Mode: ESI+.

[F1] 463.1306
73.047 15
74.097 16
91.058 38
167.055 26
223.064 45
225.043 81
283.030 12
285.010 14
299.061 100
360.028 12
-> Best ion formula, uncertain: C23H22F3N2O3S+. Class: Organooxygen compounds. Estimated probability 0.90. RT 28 s.
Annotated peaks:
299.061 = C16H13NO3S+•
283.030 = C15H9NO3S+•
91.058 = C4H11S+
74.097 = C4H12N+

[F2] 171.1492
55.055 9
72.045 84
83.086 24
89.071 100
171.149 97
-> Likely formula C9H18N2O ([M+H]+, ion C9H19N2O+). Estimated probability 0.91. RT 28 s.
Possible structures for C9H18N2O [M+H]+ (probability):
3-Cyclohexyl-1,1-dimethylurea, CN(C)C(=O)NC1CCCCC1: 28%
none of these: 72%
Annotated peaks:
171.149 = C9H19N2O+ precursor
89.071 = C3H9N2O+ (loss of C6H10)
83.086 = C6H11+ (loss of C3H8N2O)
72.045 = C3H6NO+ (loss of C6H13N)
55.055 = C4H7+

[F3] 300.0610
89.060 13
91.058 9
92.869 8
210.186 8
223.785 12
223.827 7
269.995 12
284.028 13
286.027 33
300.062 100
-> No annotation. RT 31 s.

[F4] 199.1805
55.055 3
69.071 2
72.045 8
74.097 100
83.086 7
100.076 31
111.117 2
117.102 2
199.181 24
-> Likely formula C11H22N2O ([M+H]+, ion C11H23N2O+). Class: Organic carbonic acids and derivatives. Estimated probability 0.96. RT 31 s.
Possible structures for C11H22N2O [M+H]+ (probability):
3-cyclohexyl-1,1-diethylurea, CCN(CC)C(=O)NC1CCCCC1: 20%
none of these: 80%
Annotated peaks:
199.181 = C11H23N2O+ precursor
100.076 = C5H10NO+ (loss of C6H13N)
83.086 = C6H11+
74.097 = C4H12N+
72.045 = C3H6NO+

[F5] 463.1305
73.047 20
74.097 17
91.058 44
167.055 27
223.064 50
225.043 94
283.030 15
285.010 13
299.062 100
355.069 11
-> Best ion formula, uncertain: C23H22F3N2O3S+. Class: Organooxygen compounds. Estimated probability 0.90. RT 34 s.
Annotated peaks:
355.069 = C19H10F3N2O2+
299.062 = C16H13NO3S+•
283.030 = C15H9NO3S+•
167.055 = C6H12FO2S+
91.058 = C4H11S+
74.097 = C4H12N+

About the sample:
MS platform: Q Exactive HF
Method: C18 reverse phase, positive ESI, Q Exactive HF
Run type: blank
Project: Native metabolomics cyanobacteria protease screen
Tags: Native metabolomics, Cyanobacteria, Protease, Inhibitor
Accession: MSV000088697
